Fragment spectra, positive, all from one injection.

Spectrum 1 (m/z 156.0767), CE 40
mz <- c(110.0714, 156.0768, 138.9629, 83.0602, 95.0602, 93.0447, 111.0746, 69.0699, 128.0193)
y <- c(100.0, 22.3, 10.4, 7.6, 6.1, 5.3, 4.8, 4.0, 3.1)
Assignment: histidine, C6H9N3O2, [M+H]+, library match (level 2). SMILES NC(Cc1cnc[nH]1)C(=O)O. tR 97 s.
Peak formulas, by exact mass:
83.0602: C4H7N2+ from *Cc1cnc[nH]1
93.0447: C5H5N2+ (CH5NO2 lost)
95.0602: C5H7N2+ (CH3NO2 lost)
110.0714: C5H8N3+ histidine immonium
156.0768: precursor

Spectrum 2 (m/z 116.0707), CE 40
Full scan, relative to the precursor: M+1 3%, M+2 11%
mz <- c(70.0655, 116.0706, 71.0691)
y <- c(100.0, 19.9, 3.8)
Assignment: Composition C5H10NO2+; not identified further. tR 98 s.
Peak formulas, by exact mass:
70.0655: C4H8N+ (CH2O2 lost)
116.0706: precursor
Ranked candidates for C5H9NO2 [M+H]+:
Proline, O=C(O)C1CCCN1 (0.34)
2-amino-3-methylbut-3-enoic acid, C=C(C)C(N)C(=O)O (0.04)
not listed (0.62)

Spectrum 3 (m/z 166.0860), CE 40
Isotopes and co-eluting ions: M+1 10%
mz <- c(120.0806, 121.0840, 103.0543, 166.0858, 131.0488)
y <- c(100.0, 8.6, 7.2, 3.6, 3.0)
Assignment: Composition C9H12NO2+; not identified further. Class: Carboxylic acids and derivatives. tR 99 s.
Peak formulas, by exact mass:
103.0543: C8H7+ (CH5NO2 lost)
120.0806: C8H10N+ (CH2O2 lost)
166.0858: precursor

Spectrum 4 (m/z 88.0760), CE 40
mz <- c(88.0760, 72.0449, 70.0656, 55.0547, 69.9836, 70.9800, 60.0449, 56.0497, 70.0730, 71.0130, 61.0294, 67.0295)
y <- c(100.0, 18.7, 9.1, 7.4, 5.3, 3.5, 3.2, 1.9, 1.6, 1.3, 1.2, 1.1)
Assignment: Composition C4H10NO+; not identified further. tR 99 s.
Peak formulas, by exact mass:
56.0497: C3H6N+ (CH4O lost)
60.0449: C2H6NO+ (C2H4 lost)
70.0656: C4H8N+ (H2O lost)
72.0449: C3H6NO+ (CH4 lost)
88.0760: precursor
Ranked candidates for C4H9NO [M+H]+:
Isobutyramide, CC(C)C(N)=O (0.34)
Dimethylacetamide, CC(=O)N(C)C (0.17)
Butyramide, CCCC(N)=O (0.13)
2-amino-2-methylcyclopropan-1-ol, CC1(N)CC1O (0.04)
butanal oxime, CCCC=NO (0.04)
not listed (0.28)

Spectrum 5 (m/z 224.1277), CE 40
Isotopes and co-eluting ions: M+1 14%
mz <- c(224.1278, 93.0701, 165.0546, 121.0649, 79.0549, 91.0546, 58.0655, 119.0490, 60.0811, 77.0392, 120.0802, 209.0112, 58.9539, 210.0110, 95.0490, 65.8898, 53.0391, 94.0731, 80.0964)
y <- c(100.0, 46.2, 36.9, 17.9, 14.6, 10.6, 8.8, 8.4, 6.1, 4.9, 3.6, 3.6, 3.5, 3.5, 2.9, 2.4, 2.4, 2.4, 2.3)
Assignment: Composition C12H18NO3+; not identified further. tR 99 s.
Peak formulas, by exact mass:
53.0391: C4H5+
58.0655: C3H8N+
60.0811: C3H10N+
77.0392: C6H5+
79.0549: C6H7+
91.0546: C7H7+
93.0701: C7H9+
95.0490: C6H7O+
119.0490: C8H7O+
120.0802: C8H10N+
121.0649: C8H9O+
165.0546: C9H9O3+ (C3H9N lost)
224.1278: precursor
Ranked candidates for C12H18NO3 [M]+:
tyrosine betaine, C[N+](C)(C)C(Cc1ccc(O)cc1)C(=O)O (0.10)
C[N+](C)(C)CC(OC(=O)O)c1ccccc1 (in silico) (0.05)
not listed (0.85)

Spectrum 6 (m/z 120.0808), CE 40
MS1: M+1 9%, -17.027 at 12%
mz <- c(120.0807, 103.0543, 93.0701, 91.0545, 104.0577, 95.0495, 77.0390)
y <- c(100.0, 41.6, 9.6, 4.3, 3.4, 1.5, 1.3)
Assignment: Composition C8H10N+; not identified further. Possibly formed in the source. tR 99 s.
Peak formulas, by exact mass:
91.0545: C7H7+ (CH3N lost)
93.0701: C7H9+ (HCN lost)
103.0543: C8H7+ (NH3 lost)
120.0807: precursor

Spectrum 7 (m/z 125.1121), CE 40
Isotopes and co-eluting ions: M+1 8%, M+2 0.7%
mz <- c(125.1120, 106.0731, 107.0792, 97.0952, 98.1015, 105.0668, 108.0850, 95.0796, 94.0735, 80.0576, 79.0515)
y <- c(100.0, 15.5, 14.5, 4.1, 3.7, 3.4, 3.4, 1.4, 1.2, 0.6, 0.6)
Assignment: Not annotated. tR 99 s.

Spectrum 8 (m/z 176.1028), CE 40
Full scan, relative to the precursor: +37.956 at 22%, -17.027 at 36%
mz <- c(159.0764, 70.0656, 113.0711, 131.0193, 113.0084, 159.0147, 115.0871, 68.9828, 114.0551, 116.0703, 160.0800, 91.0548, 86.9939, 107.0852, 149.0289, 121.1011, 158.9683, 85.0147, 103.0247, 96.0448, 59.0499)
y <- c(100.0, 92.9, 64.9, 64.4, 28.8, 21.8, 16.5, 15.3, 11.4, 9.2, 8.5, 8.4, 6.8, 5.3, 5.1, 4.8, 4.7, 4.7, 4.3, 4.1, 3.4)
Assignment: Best structure, with high confidence: Citrulline, NC(=O)NCCCC(N)C(=O)O (C6H13N3O3, [M+H]+). Class: Carboxylic acids and derivatives. tR 99 s.
Peak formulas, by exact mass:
70.0656: C4H8N+
96.0448: C5H6NO+ (CH8N2O2 lost)
113.0711: C5H9N2O+ (CH5NO2 lost)
114.0551: C5H8NO2+ (CH6N2O lost)
115.0871: C5H11N2O+ (CH3NO2 lost)
116.0703: C5H10NO2+ from *CCCC(N)C(=O)O
159.0764: C6H11N2O3+ (NH3 lost)
Ranked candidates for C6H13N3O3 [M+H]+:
Citrulline, NC(=O)NCCCC(N)C(=O)O (0.95)
not listed (0.05)

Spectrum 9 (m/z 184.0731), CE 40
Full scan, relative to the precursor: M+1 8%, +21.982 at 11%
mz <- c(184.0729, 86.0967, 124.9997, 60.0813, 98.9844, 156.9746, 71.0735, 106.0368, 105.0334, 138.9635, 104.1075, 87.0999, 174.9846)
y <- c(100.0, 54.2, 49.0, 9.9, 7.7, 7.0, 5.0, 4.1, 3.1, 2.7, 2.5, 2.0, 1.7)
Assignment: C5H15NO4P, seen as [M]+. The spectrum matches Phosphocholine, C[N+](C)(C)CCOP(=O)(O)O (MSI level 2). tR 100 s.
Peak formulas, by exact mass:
60.0813: C3H10N+ protonated trimethylamine
86.0967: C5H12N+ (H3PO4 lost)
98.9844: H4O4P+ (C5H11N lost)
104.1075: C5H14NO+ choline
124.9997: C2H6O4P+ (C3H9N lost)
184.0729: precursor

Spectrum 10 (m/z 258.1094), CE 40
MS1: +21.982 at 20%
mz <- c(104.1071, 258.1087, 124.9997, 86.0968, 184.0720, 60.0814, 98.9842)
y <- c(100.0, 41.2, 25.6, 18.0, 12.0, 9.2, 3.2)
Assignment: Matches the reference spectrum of Glycero-3-phosphocholine. Formula C8H20NO6P, ion [M+H]+, structure O(CC(O)CO)P(=O)([O-])OCC[N+](C)(C)C. tR 100 s.
Peak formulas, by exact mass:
60.0814: C3H10N+
86.0968: C5H12N+
98.9842: H4O4P+
104.1071: C5H14NO+
124.9997: C2H6O4P+
258.1087: precursor

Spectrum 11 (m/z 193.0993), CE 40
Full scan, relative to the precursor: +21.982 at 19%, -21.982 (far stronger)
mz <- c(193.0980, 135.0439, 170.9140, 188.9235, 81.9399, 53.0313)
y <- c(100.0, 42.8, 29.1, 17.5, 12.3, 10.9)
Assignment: Not annotated. tR 100 s.

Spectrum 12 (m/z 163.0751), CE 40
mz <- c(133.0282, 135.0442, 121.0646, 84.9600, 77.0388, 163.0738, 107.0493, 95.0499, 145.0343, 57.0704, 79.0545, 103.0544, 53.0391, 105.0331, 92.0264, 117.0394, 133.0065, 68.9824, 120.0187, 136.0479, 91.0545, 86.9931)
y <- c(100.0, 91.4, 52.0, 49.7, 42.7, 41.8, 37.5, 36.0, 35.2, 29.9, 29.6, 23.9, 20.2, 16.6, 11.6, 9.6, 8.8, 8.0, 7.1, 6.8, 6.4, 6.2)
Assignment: Composition C10H11O2+; not identified further. tR 100 s.
Peak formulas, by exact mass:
53.0391: C4H5+
77.0388: C6H5+ (C4H6O2 lost)
79.0545: C6H7+ (C4H4O2 lost)
91.0545: C7H7+ (C3H4O2 lost)
92.0264: C6H4O+•
95.0499: C6H7O+ (C4H4O lost)
103.0544: C8H7+ (C2H4O2 lost)
105.0331: C7H5O+ (C3H6O lost)
107.0493: C7H7O+ (C3H4O lost)
121.0646: C8H9O+ (C2H2O lost)
133.0282: C8H5O2+ (C2H6 lost)
135.0442: C8H7O2+ (C2H4 lost)
163.0738: precursor
Ranked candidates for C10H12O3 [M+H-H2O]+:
Ethyl 4-methoxybenzoate, CCOC(=O)c1ccc(OC)cc1 (0.36)
not listed (0.64)

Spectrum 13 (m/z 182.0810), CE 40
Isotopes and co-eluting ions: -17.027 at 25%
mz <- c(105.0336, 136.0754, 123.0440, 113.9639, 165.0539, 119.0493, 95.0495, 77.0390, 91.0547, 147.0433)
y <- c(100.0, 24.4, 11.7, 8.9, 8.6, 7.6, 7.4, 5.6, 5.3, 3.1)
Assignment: C9H12NO3+; most likely C9H11NO3 as [M+H]+. No structure assigned. tR 100 s.
Peak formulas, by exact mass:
77.0390: C6H5+
91.0547: C7H7+ (C2H5NO3 lost)
95.0495: C6H7O+ (C3H5NO2 lost)
105.0336: C7H5O+ (C2H7NO2 lost)
119.0493: C8H7O+ (CH5NO2 lost)
123.0440: C7H7O2+ (C2H5NO lost)
136.0754: C8H10NO+ (CH2O2 lost)
165.0539: C9H9O3+ (NH3 lost)

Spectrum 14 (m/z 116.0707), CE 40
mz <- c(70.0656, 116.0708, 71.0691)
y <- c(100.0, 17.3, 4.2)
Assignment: Composition C5H10NO2+; not identified further. tR 102 s.
Peak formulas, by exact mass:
70.0656: C4H8N+ (CH2O2 lost)
116.0708: precursor
Ranked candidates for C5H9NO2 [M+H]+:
Proline, O=C(O)C1CCCN1 (0.34)
2-amino-3-methylbut-3-enoic acid, C=C(C)C(N)C(=O)O (0.04)
Allylglycine, C=CCC(N)C(=O)O (0.04)
not listed (0.58)

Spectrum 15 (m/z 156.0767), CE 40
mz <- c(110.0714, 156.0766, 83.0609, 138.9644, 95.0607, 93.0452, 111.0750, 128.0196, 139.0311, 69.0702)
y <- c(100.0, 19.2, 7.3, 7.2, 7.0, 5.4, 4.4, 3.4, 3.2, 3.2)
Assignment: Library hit: histidine; C6H9N3O2; [M+H]+; NC(Cc1cnc[nH]1)C(=O)O. tR 102 s.
Peak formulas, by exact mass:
83.0609: C4H7N2+ from *Cc1cnc[nH]1
93.0452: C5H5N2+ (CH5NO2 lost)
95.0607: C5H7N2+ (CH3NO2 lost)
110.0714: C5H8N3+ histidine immonium
156.0766: precursor

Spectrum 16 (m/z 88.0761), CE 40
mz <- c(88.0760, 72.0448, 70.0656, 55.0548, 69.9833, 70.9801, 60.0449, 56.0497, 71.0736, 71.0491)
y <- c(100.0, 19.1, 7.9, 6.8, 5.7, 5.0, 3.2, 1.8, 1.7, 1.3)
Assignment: Composition C4H10NO+; not identified further. tR 103 s.
Peak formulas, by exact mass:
56.0497: C3H6N+ (CH4O lost)
60.0449: C2H6NO+ (C2H4 lost)
70.0656: C4H8N+ (H2O lost)
71.0491: C4H7O+ (NH3 lost)
72.0448: C3H6NO+ (CH4 lost)
88.0760: precursor
Ranked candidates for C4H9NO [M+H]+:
Isobutyramide, CC(C)C(N)=O (0.34)
Dimethylacetamide, CC(=O)N(C)C (0.17)
Butyramide, CCCC(N)=O (0.13)
2-amino-2-methylcyclopropan-1-ol, CC1(N)CC1O (0.04)
butanal oxime, CCCC=NO (0.04)
not listed (0.28)

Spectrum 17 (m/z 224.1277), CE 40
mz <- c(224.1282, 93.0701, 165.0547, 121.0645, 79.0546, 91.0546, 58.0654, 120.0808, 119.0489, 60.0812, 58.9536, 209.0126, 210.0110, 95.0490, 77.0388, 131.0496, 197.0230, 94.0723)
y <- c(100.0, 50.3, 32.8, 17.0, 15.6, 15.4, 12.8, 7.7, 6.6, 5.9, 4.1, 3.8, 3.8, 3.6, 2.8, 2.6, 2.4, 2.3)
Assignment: Composition C12H18NO3+; not identified further. tR 103 s.
Peak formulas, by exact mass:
58.0654: C3H8N+
60.0812: C3H10N+
77.0388: C6H5+
79.0546: C6H7+
91.0546: C7H7+
93.0701: C7H9+
95.0490: C6H7O+
119.0489: C8H7O+
120.0808: C8H10N+
121.0645: C8H9O+
131.0496: C9H7O+ (C3H11NO2 lost)
165.0547: C9H9O3+ (C3H9N lost)
224.1282: precursor
Ranked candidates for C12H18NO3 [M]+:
tyrosine betaine, C[N+](C)(C)C(Cc1ccc(O)cc1)C(=O)O (0.10)
C[N+](C)(C)CC(OC(=O)O)c1ccccc1 (in silico) (0.05)
not listed (0.85)

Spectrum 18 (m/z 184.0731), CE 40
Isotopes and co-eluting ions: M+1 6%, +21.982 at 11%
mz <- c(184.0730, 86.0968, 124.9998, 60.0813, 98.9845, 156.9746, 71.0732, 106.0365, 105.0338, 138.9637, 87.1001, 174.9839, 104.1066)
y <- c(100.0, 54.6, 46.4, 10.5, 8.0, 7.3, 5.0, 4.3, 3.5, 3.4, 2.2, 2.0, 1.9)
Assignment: [M]+ of Phosphocholine (C5H15NO4P); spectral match. C[N+](C)(C)CCOP(=O)(O)O. tR 103 s.
Peak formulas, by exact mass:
60.0813: C3H10N+ protonated trimethylamine
86.0968: C5H12N+ (H3PO4 lost)
98.9845: H4O4P+ (C5H11N lost)
104.1066: C5H14NO+ choline
124.9998: C2H6O4P+ (C3H9N lost)
184.0730: precursor

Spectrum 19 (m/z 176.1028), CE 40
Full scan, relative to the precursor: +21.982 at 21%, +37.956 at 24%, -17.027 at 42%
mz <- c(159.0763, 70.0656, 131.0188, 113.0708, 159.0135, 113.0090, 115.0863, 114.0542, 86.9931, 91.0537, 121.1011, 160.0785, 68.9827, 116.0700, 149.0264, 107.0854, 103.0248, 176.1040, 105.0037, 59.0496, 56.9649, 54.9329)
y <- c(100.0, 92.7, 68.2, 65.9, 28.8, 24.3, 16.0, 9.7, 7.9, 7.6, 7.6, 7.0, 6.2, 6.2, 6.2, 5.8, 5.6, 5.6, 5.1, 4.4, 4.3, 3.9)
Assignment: Best structure, with high confidence: Citrulline, NC(=O)NCCCC(N)C(=O)O (C6H13N3O3, [M+H]+). tR 103 s.
Peak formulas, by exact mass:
59.0496: C3H7O+
70.0656: C4H8N+
113.0708: C5H9N2O+ (CH5NO2 lost)
114.0542: C5H8NO2+ (CH6N2O lost)
115.0863: C5H11N2O+ (CH3NO2 lost)
116.0700: C5H10NO2+ from *CCCC(N)C(=O)O
159.0763: C6H11N2O3+ (NH3 lost)
176.1040: precursor
Ranked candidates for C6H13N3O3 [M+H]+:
Citrulline, NC(=O)NCCCC(N)C(=O)O (0.95)
not listed (0.05)

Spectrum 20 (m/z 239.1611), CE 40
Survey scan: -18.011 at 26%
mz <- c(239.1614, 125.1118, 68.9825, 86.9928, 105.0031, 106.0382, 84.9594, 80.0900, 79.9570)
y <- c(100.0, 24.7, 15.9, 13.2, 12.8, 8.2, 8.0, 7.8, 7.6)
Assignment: Unassigned. tR 104 s.

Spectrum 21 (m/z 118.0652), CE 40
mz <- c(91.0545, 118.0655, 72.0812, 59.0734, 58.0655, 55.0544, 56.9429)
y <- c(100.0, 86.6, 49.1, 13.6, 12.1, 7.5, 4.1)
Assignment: Composition C8H8N+; not identified further. tR 104 s.
Peak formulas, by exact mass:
91.0545: C7H7+ (HCN lost)
118.0655: precursor

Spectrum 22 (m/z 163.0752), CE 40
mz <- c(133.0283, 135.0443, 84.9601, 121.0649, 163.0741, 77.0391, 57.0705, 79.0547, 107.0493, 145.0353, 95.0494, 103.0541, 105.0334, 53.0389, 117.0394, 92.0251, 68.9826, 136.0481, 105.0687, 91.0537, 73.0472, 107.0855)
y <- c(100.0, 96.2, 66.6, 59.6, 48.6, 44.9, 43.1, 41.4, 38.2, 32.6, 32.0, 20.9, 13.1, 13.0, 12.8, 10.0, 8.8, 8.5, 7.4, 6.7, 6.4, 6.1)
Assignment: Composition C10H11O2+; not identified further. tR 104 s.
Peak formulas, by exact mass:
53.0389: C4H5+
77.0391: C6H5+ (C4H6O2 lost)
79.0547: C6H7+ (C4H4O2 lost)
91.0537: C7H7+ (C3H4O2 lost)
95.0494: C6H7O+ (C4H4O lost)
103.0541: C8H7+ (C2H4O2 lost)
105.0334: C7H5O+ (C3H6O lost)
107.0493: C7H7O+ (C3H4O lost)
107.0855: C8H11+ (C2O2 lost)
121.0649: C8H9O+ (C2H2O lost)
133.0283: C8H5O2+ (C2H6 lost)
135.0443: C8H7O2+ (C2H4 lost)
163.0741: precursor
Ranked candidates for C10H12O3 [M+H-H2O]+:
Ethyl 4-methoxybenzoate, CCOC(=O)c1ccc(OC)cc1 (0.36)
not listed (0.64)

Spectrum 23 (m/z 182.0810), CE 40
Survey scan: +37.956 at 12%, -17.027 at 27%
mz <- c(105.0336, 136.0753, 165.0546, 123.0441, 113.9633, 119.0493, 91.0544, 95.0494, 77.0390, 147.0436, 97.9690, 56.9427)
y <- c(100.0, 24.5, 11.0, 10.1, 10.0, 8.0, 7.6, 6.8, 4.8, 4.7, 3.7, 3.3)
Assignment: C9H12NO3+; most likely C9H11NO3 as [M+H]+. No structure assigned. tR 105 s.
Peak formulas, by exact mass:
77.0390: C6H5+
91.0544: C7H7+ (C2H5NO3 lost)
95.0494: C6H7O+ (C3H5NO2 lost)
105.0336: C7H5O+ (C2H7NO2 lost)
119.0493: C8H7O+ (CH5NO2 lost)
123.0441: C7H7O2+ (C2H5NO lost)
136.0753: C8H10NO+ (CH2O2 lost)
147.0436: C9H7O2+ (H2O + NH3 lost)
165.0546: C9H9O3+ (NH3 lost)

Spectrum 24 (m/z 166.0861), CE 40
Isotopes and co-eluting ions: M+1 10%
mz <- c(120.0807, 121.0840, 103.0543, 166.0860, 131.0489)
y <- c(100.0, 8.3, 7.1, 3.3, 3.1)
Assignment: Composition C9H12NO2+; not identified further. tR 105 s.
Peak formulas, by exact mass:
103.0543: C8H7+ (CH5NO2 lost)
120.0807: C8H10N+ (CH2O2 lost)
166.0860: precursor

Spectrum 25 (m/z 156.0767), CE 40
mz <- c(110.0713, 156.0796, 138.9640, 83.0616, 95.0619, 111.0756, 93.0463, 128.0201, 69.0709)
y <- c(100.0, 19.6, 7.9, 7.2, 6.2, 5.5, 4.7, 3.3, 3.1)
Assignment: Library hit: histidine; C6H9N3O2; [M+H]+; NC(Cc1cnc[nH]1)C(=O)O. tR 105 s.
Peak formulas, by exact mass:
110.0713: C5H8N3+ histidine immonium

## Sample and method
Organism: Homo sapiens
Instrument: Thermo Q Exactive HF-X Orbitrap
Study design: Untargeted metabolomics of ferroptosis-resistant gastric cancer cells (SNU-668, Erastin-resistant) with ESRP1 knocked down by shRNA versus non-targeting control shRNA. The study asks how loss of ESRP1 changes cell metabolism.
Sample metadata: material: gastric cancer cells; genotype: non-targeting control shRNA; method: positive ion mode; strain: SNU-668 Erastin-resistant; treatment: Control
Study: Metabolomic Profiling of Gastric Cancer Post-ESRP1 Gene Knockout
